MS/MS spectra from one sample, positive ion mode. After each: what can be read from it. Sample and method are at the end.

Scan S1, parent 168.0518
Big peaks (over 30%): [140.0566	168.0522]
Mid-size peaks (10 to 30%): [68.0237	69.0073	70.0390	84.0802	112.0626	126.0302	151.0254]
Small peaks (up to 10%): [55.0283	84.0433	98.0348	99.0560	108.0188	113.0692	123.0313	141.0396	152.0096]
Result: Ion C5H6N5O2+, likely [M+H]+ of C5H5N5O2; structure open. RT = 1.5 min.
Annotated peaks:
- 55.0283: C2H3N2+
- 98.0348: C3H4N3O+ (C2H2N2O lost)
- 108.0188: C4H2N3O+ (CH4N2O lost)
- 123.0313: C4H3N4O+ (CH3NO lost)
- 126.0302: C4H4N3O2+ (CH2N2 lost)
- 151.0254: C5H3N4O2+ (NH3 lost)
- 168.0522: precursor
Possible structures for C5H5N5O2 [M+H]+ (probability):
- 31% 8-Hydroxy-guanine, Nc1nc(=O)c2[nH]c(=O)[nH]c2[nH]1
- 17% NC1=NC23NC=NC2(O3)C(=O)N1
- 5% 6-amino-2,5-dihydro-1H-pyrazolo[3,4-d]pyrimidine-3,4-dione, Nc1nc2[nH][nH]c(=O)c2c(=O)[nH]1
- 5% 2-amino-5-hydroxy-1H-purin-6-one, NC1=NC2=NC=NC2(O)C(=O)N1
- 4% 3,6-diamino-5H-[1,2]oxazolo[3,4-d]pyrimidin-4-one, Nc1nc2noc(N)c2c(=O)[nH]1
- 38% something else

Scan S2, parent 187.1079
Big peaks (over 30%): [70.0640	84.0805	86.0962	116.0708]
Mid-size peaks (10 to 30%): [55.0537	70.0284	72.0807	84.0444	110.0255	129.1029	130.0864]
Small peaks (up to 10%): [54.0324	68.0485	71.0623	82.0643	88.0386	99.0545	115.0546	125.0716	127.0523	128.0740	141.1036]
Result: Ion C8H15N2O3+, likely [M+H]+ of C8H14N2O3; structure open. RT = 1.5 min.
Annotated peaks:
- 55.0537: C4H7+
- 70.0284: C3H4NO+
- 72.0807: C4H10N+
- 82.0643: C5H8N+
- 84.0444: C4H6NO+
- 84.0805: C5H10N+
- 86.0962: C5H12N+
- 88.0386: C3H6NO2+ (C5H9NO lost)
- 99.0545: C4H7N2O+ (C4H8O2 lost)
- 116.0708: C5H10NO2+ (C3H5NO lost)
- 125.0716: C6H9N2O+ (C2H6O2 lost)
- 129.1029: C6H13N2O+ (C2H2O2 lost)
- 130.0864: C6H12NO2+ (C2H3NO lost)
Possible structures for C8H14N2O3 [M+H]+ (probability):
- 46% Alanyl-proline, CC(N)C(=O)N1CCCC1C(=O)O
- 54% something else

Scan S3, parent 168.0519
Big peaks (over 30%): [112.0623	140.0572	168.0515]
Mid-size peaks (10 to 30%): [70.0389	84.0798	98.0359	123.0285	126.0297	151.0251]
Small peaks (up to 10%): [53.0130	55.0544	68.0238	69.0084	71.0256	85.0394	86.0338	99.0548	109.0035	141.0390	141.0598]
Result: Ion C5H6N5O2+, likely [M+H]+ of C5H5N5O2; structure open. RT = 1.5 min.
Annotated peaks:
- 53.0130: C2HN2+
- 69.0084: C2HN2O+ (C3H5N3O lost)
- 85.0394: C3H5N2O+ (C2HN3O lost)
- 98.0359: C3H4N3O+ (C2H2N2O lost)
- 109.0035: C4HN2O2+ (CH5N3 lost)
- 126.0297: C4H4N3O2+ (CH2N2 lost)
- 151.0251: C5H3N4O2+ (NH3 lost)
- 168.0515: precursor
Possible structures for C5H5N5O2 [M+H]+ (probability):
- 31% 8-Hydroxy-guanine, Nc1nc(=O)c2[nH]c(=O)[nH]c2[nH]1
- 17% NC1=NC23NC=NC2(O3)C(=O)N1
- 5% 6-amino-2,5-dihydro-1H-pyrazolo[3,4-d]pyrimidine-3,4-dione, Nc1nc2[nH][nH]c(=O)c2c(=O)[nH]1
- 5% 2-amino-5-hydroxy-1H-purin-6-one, NC1=NC2=NC=NC2(O)C(=O)N1
- 4% 3,6-diamino-5H-[1,2]oxazolo[3,4-d]pyrimidin-4-one, Nc1nc2noc(N)c2c(=O)[nH]1
- 38% something else

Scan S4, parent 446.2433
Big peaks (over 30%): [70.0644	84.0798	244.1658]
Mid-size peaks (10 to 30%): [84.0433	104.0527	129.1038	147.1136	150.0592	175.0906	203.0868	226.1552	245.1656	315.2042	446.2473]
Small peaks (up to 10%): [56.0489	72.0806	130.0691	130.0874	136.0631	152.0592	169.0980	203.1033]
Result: Ion C19H36N5O5S+, likely [M+H]+ of C19H35N5O5S; structure open. RT = 1.5 min.
Annotated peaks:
- 56.0489: C3H6N+
- 70.0644: C4H8N+
- 72.0806: C4H10N+
- 104.0527: C4H10NS+
- 130.0691: C6H12NS+
- 130.0874: C6H12NO2+
- 147.1136: C6H15N2O2+
- 150.0592: C5H12NO2S+
- 169.0980: C8H13N2O2+
- 175.0906: C7H15N2OS+
- 203.0868: C16H11+
- 203.1033: C8H15N2O4+
- 226.1552: C11H20N3O2+
- 244.1658: C11H22N3O3+
- 245.1656: C15H21N2O+
- 315.2042: C14H27N4O4+
- 446.2473: precursor
Possible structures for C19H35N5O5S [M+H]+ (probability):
- 23% CSCCC(N)C(=O)NC(C)C(=O)N1CCCC1C(=O)NC(CCCCN)C(=O)O (in silico)
- 77% something else

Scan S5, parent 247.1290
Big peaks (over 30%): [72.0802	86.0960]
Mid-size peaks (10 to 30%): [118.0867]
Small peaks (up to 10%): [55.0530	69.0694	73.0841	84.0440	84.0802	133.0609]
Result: The ion is C10H19N2O5+. RT = 1.5 min.
Annotated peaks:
- 69.0694: C5H9+
- 72.0802: C4H10N+
- 84.0440: C4H6NO+
- 84.0802: C5H10N+
- 86.0960: C5H12N+
- 118.0867: C5H12NO2+
- 133.0609: C4H9N2O3+

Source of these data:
Species: Pseudomonas aeruginosa
Acquired on: timsTOF Pro
Preparation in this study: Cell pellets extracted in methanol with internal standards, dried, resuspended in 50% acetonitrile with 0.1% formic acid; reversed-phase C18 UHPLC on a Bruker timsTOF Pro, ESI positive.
Sample: extract: methanol; medium: LB medium; time: grown to OD600 about 2; strain: isolate ZG302383; method: reversed-phase C18 LC-MS, ESI positive, timsTOF Pro; material: bacterial cell pellet
Dataset: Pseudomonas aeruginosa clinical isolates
